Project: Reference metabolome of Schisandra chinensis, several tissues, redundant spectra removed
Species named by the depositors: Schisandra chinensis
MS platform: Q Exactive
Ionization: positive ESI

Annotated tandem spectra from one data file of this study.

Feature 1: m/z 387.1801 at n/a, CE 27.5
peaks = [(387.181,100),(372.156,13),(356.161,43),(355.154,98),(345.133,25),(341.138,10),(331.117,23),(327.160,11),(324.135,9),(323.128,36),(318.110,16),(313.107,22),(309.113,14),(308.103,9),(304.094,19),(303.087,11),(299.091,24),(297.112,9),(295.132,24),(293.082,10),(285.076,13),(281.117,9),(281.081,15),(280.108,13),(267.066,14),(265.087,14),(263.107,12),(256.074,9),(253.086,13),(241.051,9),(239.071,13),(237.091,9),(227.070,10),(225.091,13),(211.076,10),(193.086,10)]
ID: The ion is C22H27O6+. Likely class: Tannins.
Peak formulas, by exact mass: 387.181 = precursor | 372.156 = C21H24O6+• | 355.154 = C21H23O5+ | 345.133 = C19H21O6+ | 331.117 = C18H19O6+ | 327.160 = C20H23O4+ | 323.128 = C20H19O4+ | 318.110 = C17H18O6+• | 309.113 = C19H17O4+ | 304.094 = C16H16O6+• | 303.087 = C16H15O6+ | 297.112 = C18H17O4+ | 285.076 = C16H13O5+ | 281.117 = C18H17O3+ | 253.086 = C16H13O3+ | 241.051 = C14H9O4+ | 239.071 = C15H11O3+ | 237.091 = C16H13O2+ | 227.070 = C14H11O3+ | 225.091 = C15H13O2+ | 211.076 = C14H11O2+ | 193.086 = C11H13O3+

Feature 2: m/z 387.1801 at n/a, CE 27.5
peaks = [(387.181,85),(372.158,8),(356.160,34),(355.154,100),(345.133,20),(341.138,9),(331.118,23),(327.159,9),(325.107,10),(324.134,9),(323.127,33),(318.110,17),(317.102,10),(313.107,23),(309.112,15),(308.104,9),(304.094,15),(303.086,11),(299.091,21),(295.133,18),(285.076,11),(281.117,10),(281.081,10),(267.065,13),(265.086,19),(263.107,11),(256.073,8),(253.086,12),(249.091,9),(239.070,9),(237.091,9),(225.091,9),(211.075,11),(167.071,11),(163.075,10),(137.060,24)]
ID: The ion is C22H27O6+.
Peak formulas, by exact mass: 387.181 = precursor | 355.154 = C21H23O5+ | 345.133 = C19H21O6+ | 341.138 = C20H21O5+ | 331.118 = C18H19O6+ | 327.159 = C20H23O4+ | 325.107 = C19H17O5+ | 323.127 = C20H19O4+ | 318.110 = C17H18O6+• | 317.102 = C17H17O6+ | 313.107 = C18H17O5+ | 309.112 = C19H17O4+ | 304.094 = C16H16O6+• | 303.086 = C16H15O6+ | 299.091 = C17H15O5+ | 295.133 = C19H19O3+ | 285.076 = C16H13O5+ | 281.117 = C18H17O3+ | 253.086 = C16H13O3+ | 239.070 = C15H11O3+ | 237.091 = C16H13O2+ | 225.091 = C15H13O2+ | 211.075 = C14H11O2+ | 167.071 = C9H11O3+ | 163.075 = C10H11O2+ | 137.060 = C8H9O2+

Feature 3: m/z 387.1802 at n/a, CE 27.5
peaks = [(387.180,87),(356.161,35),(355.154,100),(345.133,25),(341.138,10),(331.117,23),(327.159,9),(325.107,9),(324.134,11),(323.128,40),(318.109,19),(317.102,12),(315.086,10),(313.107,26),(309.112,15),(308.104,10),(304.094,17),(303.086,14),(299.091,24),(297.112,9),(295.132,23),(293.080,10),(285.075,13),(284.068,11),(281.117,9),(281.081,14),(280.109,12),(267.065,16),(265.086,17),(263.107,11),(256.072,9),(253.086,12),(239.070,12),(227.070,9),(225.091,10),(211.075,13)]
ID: The ion is C22H27O6+.
Peak formulas, by exact mass: 387.180 = precursor | 355.154 = C21H23O5+ | 345.133 = C19H21O6+ | 331.117 = C18H19O6+ | 327.159 = C20H23O4+ | 323.128 = C20H19O4+ | 318.109 = C17H18O6+• | 317.102 = C17H17O6+ | 315.086 = C17H15O6+ | 313.107 = C18H17O5+ | 309.112 = C19H17O4+ | 304.094 = C16H16O6+• | 299.091 = C17H15O5+ | 297.112 = C18H17O4+ | 285.075 = C16H13O5+ | 284.068 = C16H12O5+• | 280.109 = C18H16O3+• | 253.086 = C16H13O3+ | 239.070 = C15H11O3+ | 227.070 = C14H11O3+ | 225.091 = C15H13O2+ | 211.075 = C14H11O2+

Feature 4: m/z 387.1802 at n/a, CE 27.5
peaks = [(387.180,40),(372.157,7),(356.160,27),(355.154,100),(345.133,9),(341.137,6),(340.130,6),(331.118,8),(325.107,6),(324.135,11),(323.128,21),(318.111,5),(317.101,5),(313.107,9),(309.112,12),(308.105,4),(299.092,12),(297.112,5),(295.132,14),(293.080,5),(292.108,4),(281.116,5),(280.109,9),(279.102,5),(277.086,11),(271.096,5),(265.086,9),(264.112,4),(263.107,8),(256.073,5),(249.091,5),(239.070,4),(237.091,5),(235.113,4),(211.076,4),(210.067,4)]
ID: The ion is C22H27O6+.
Peak formulas, by exact mass: 387.180 = precursor | 355.154 = C21H23O5+ | 345.133 = C19H21O6+ | 331.118 = C18H19O6+ | 323.128 = C20H19O4+ | 313.107 = C18H17O5+ | 309.112 = C19H17O4+ | 299.092 = C17H15O5+ | 297.112 = C18H17O4+ | 239.070 = C15H11O3+ | 237.091 = C16H13O2+

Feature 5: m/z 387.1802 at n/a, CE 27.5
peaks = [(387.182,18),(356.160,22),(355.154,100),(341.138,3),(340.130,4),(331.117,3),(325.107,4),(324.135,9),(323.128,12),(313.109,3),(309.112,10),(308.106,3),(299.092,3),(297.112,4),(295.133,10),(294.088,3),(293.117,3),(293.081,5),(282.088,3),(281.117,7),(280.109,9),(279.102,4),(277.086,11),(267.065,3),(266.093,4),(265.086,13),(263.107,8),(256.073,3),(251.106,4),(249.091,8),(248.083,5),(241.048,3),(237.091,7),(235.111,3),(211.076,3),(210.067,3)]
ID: The ion is C22H27O6+.
Peak formulas, by exact mass: 387.182 = precursor | 355.154 = C21H23O5+ | 325.107 = C19H17O5+ | 323.128 = C20H19O4+ | 309.112 = C19H17O4+ | 297.112 = C18H17O4+ | 295.133 = C19H19O3+ | 281.117 = C18H17O3+ | 251.106 = C17H15O2+ | 237.091 = C16H13O2+

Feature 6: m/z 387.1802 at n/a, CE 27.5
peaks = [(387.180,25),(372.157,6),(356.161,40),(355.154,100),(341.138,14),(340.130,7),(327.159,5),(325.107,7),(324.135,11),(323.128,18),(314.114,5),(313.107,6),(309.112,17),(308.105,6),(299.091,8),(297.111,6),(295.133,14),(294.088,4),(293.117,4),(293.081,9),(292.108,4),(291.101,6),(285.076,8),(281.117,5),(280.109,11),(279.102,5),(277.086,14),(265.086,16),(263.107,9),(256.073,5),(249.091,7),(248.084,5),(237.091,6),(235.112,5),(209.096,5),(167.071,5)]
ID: The ion is C22H27O6+.
Peak formulas, by exact mass: 387.180 = precursor | 355.154 = C21H23O5+ | 341.138 = C20H21O5+ | 327.159 = C20H23O4+ | 325.107 = C19H17O5+ | 324.135 = C20H20O4+• | 323.128 = C20H19O4+ | 313.107 = C18H17O5+ | 309.112 = C19H17O4+ | 295.133 = C19H19O3+ | 293.117 = C19H17O3+ | 285.076 = C16H13O5+ | 281.117 = C18H17O3+ | 280.109 = C18H16O3+• | 237.091 = C16H13O2+ | 235.112 = C17H15O+ | 209.096 = C15H13O+ | 167.071 = C9H11O3+

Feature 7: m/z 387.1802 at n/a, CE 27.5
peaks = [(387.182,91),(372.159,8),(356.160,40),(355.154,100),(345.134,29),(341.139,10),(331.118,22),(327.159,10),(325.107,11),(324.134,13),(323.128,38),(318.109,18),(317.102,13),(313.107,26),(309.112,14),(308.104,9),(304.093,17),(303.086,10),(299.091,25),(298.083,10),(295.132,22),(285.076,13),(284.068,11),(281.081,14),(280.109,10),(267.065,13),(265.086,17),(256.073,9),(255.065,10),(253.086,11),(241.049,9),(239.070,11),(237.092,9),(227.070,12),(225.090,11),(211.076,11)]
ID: The ion is C22H27O6+.
Peak formulas, by exact mass: 387.182 = precursor | 355.154 = C21H23O5+ | 345.134 = C19H21O6+ | 341.139 = C20H21O5+ | 331.118 = C18H19O6+ | 327.159 = C20H23O4+ | 325.107 = C19H17O5+ | 323.128 = C20H19O4+ | 318.109 = C17H18O6+• | 317.102 = C17H17O6+ | 313.107 = C18H17O5+ | 309.112 = C19H17O4+ | 303.086 = C16H15O6+ | 299.091 = C17H15O5+ | 285.076 = C16H13O5+ | 284.068 = C16H12O5+• | 280.109 = C18H16O3+• | 253.086 = C16H13O3+ | 241.049 = C14H9O4+ | 239.070 = C15H11O3+ | 237.092 = C16H13O2+ | 227.070 = C14H11O3+ | 211.076 = C14H11O2+

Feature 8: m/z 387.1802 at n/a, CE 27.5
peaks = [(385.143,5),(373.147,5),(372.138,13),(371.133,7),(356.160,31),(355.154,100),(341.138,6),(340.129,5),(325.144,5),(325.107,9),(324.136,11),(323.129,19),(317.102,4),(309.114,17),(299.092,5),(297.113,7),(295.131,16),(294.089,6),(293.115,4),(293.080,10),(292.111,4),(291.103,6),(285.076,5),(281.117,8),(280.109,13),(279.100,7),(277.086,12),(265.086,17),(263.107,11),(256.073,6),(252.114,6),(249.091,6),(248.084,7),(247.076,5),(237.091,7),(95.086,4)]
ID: The ion is C22H27O6+.
Peak formulas, by exact mass: 355.154 = C21H23O5+ | 341.138 = C20H21O5+ | 325.144 = C20H21O4+ | 325.107 = C19H17O5+ | 324.136 = C20H20O4+• | 323.129 = C20H19O4+ | 317.102 = C17H17O6+ | 299.092 = C17H15O5+ | 297.113 = C18H17O4+ | 285.076 = C16H13O5+ | 281.117 = C18H17O3+ | 280.109 = C18H16O3+• | 237.091 = C16H13O2+ | 95.086 = C7H11+
Possible structures for C22H28O7 [M+H-H2O]+ (probability): COc1cc2c(c(O)c1OC)-c1c(cc(O)c(OC)c1OC)CC(C)C(C)(O)C2 (17%) | Marlignan N, COc1cc2c(c(O)c1OC)-c1c(cc(OC)c(OC)c1O)C(O)C(C)C(C)C2 (5%) | other (78%)

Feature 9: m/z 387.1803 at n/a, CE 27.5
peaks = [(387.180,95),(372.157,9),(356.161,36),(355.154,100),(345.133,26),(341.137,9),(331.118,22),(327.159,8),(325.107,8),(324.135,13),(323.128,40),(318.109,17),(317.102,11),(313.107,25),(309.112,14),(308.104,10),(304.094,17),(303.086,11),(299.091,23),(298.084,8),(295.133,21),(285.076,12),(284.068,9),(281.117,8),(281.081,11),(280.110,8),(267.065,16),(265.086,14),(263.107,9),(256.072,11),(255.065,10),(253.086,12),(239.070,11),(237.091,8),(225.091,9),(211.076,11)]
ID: The ion is C22H27O6+.
Peak formulas, by exact mass: 387.180 = precursor | 355.154 = C21H23O5+ | 345.133 = C19H21O6+ | 331.118 = C18H19O6+ | 327.159 = C20H23O4+ | 325.107 = C19H17O5+ | 323.128 = C20H19O4+ | 317.102 = C17H17O6+ | 313.107 = C18H17O5+ | 309.112 = C19H17O4+ | 304.094 = C16H16O6+• | 303.086 = C16H15O6+ | 299.091 = C17H15O5+ | 295.133 = C19H19O3+ | 285.076 = C16H13O5+ | 281.117 = C18H17O3+ | 255.065 = C15H11O4+ | 253.086 = C16H13O3+ | 239.070 = C15H11O3+ | 237.091 = C16H13O2+ | 225.091 = C15H13O2+ | 211.076 = C14H11O2+

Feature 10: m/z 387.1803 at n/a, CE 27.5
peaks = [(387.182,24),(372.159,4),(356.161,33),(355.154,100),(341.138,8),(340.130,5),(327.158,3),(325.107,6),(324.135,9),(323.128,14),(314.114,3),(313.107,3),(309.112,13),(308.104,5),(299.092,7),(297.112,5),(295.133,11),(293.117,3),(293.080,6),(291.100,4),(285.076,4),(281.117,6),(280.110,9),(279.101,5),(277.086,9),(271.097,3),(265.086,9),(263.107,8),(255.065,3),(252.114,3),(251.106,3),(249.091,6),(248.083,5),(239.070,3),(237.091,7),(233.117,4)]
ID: The ion is C22H27O6+. Likely class: Tannins.
Peak formulas, by exact mass: 387.182 = precursor | 355.154 = C21H23O5+ | 341.138 = C20H21O5+ | 325.107 = C19H17O5+ | 323.128 = C20H19O4+ | 309.112 = C19H17O4+ | 299.092 = C17H15O5+ | 297.112 = C18H17O4+ | 295.133 = C19H19O3+ | 285.076 = C16H13O5+ | 281.117 = C18H17O3+ | 237.091 = C16H13O2+

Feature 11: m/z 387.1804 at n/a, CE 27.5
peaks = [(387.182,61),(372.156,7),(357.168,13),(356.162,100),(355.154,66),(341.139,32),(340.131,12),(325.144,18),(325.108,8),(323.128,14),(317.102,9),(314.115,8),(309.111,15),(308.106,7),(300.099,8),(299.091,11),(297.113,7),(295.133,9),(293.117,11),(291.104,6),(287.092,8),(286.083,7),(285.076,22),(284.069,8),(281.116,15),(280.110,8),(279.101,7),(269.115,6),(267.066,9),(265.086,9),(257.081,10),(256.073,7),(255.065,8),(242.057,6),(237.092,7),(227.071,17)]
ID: The ion is C22H27O6+. Likely class: Tannins.
Peak formulas, by exact mass: 387.182 = precursor | 356.162 = C21H24O5+• | 355.154 = C21H23O5+ | 341.139 = C20H21O5+ | 340.131 = C20H20O5+• | 325.144 = C20H21O4+ | 325.108 = C19H17O5+ | 323.128 = C20H19O4+ | 317.102 = C17H17O6+ | 299.091 = C17H15O5+ | 297.113 = C18H17O4+ | 295.133 = C19H19O3+ | 293.117 = C19H17O3+ | 287.092 = C16H15O5+ | 285.076 = C16H13O5+ | 257.081 = C15H13O4+ | 255.065 = C15H11O4+ | 237.092 = C16H13O2+ | 227.071 = C14H11O3+

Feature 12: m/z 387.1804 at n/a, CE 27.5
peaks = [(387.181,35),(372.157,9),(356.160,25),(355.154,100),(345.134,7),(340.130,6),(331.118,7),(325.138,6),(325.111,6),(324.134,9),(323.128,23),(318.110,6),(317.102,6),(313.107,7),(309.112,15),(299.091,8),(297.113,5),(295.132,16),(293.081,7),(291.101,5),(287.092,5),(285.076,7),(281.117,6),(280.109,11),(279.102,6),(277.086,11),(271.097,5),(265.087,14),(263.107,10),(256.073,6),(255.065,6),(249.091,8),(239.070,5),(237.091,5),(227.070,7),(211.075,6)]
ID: The ion is C22H27O6+.
Peak formulas, by exact mass: 387.181 = precursor | 355.154 = C21H23O5+ | 345.134 = C19H21O6+ | 331.118 = C18H19O6+ | 323.128 = C20H19O4+ | 317.102 = C17H17O6+ | 313.107 = C18H17O5+ | 309.112 = C19H17O4+ | 299.091 = C17H15O5+ | 297.113 = C18H17O4+ | 291.101 = C19H15O3+ | 287.092 = C16H15O5+ | 285.076 = C16H13O5+ | 281.117 = C18H17O3+ | 280.109 = C18H16O3+• | 271.097 = C16H15O4+ | 255.065 = C15H11O4+ | 239.070 = C15H11O3+ | 237.091 = C16H13O2+ | 227.070 = C14H11O3+ | 211.075 = C14H11O2+

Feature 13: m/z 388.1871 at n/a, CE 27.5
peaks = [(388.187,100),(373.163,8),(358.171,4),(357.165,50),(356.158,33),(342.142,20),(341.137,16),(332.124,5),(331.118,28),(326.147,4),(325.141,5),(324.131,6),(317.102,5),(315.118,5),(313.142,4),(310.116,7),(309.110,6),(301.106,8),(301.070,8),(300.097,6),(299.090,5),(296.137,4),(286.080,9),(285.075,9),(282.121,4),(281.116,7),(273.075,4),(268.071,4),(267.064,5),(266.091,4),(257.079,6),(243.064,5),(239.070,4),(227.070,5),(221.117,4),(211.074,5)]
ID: Unassigned.

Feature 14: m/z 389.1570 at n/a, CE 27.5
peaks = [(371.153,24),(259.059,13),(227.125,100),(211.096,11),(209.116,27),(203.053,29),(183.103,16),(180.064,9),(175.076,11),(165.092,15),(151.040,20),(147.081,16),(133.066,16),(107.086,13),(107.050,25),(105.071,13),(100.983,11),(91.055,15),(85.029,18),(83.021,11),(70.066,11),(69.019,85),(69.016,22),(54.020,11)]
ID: No confident match or formula.

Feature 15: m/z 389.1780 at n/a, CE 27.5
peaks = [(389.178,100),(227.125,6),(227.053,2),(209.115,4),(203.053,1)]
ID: Likely formula C16H30O9 ([M+Na]+, ion C16H30NaO9+).
Peak formulas, by exact mass: 389.178 = precursor | 227.125 = C10H20NaO4+ | 227.053 = C8H12NaO6+ | 209.115 = C10H18NaO3+ | 203.053 = C6H12NaO6+

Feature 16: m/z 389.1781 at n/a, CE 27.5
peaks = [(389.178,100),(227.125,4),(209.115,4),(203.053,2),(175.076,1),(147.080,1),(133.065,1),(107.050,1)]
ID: Likely formula C16H30O9 ([M+Na]+, ion C16H30NaO9+).
Peak formulas, by exact mass: 389.178 = precursor | 227.125 = C10H20NaO4+ | 209.115 = C10H18NaO3+ | 203.053 = C6H12NaO6+ | 175.076 = C11H11O2+ | 147.080 = C10H11O+ | 133.065 = C9H9O+ | 107.050 = C7H7O+

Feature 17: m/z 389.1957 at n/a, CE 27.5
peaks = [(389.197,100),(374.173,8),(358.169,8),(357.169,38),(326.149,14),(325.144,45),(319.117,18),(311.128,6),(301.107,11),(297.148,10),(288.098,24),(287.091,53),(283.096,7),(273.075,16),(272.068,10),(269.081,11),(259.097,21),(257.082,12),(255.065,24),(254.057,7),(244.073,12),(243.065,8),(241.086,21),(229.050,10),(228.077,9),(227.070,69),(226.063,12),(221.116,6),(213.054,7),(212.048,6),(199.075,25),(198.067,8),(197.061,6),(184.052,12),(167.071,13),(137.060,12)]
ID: Level 2: Gomisin J | C22H28O6 | [M+H]+ | COc1c(O)cc2c(c1OC)-c1c(cc(O)c(OC)c1OC)CC(C)C(C)C2 Regioisomers cannot be ruled out by MS2.
Peak formulas, by exact mass: 389.197 = precursor | 374.173 = C21H26O6+• | 325.144 = C20H21O4+ | 319.117 = C17H19O6+ | 301.107 = C17H17O5+ | 297.148 = C19H21O3+ | 287.091 = C16H15O5+ | 272.068 = C15H12O5+• | 259.097 = C15H15O4+ | 257.082 = C15H13O4+ | 244.073 = C14H12O4+• | 241.086 = C15H13O3+ | 227.070 = C14H11O3+ | 226.063 = C14H10O3+• | 199.075 = C13H11O2+ | 198.067 = C13H10O2+• | 184.052 = C12H8O2+• | 167.071 = C9H11O3+ | 137.060 = C8H9O2+

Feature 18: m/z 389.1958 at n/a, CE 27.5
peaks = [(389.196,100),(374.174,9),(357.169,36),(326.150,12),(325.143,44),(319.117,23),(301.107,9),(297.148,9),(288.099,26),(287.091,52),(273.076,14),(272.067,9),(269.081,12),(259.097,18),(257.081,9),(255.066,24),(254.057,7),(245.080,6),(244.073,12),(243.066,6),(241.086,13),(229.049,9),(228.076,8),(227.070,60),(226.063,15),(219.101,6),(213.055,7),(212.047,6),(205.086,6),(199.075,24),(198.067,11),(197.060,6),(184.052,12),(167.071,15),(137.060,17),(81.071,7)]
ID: Level 2: Gomisin J | C22H28O6 | [M+H]+ | COc1c(O)cc2c(c1OC)-c1c(cc(O)c(OC)c1OC)CC(C)C(C)C2.
Peak formulas, by exact mass: 389.196 = precursor | 374.174 = C21H26O6+• | 357.169 = C21H25O5+ | 325.143 = C20H21O4+ | 319.117 = C17H19O6+ | 301.107 = C17H17O5+ | 287.091 = C16H15O5+ | 273.076 = C15H13O5+ | 259.097 = C15H15O4+ | 257.081 = C15H13O4+ | 244.073 = C14H12O4+• | 241.086 = C15H13O3+ | 227.070 = C14H11O3+ | 226.063 = C14H10O3+• | 205.086 = C12H13O3+ | 199.075 = C13H11O2+ | 198.067 = C13H10O2+• | 184.052 = C12H8O2+• | 167.071 = C9H11O3+ | 137.060 = C8H9O2+
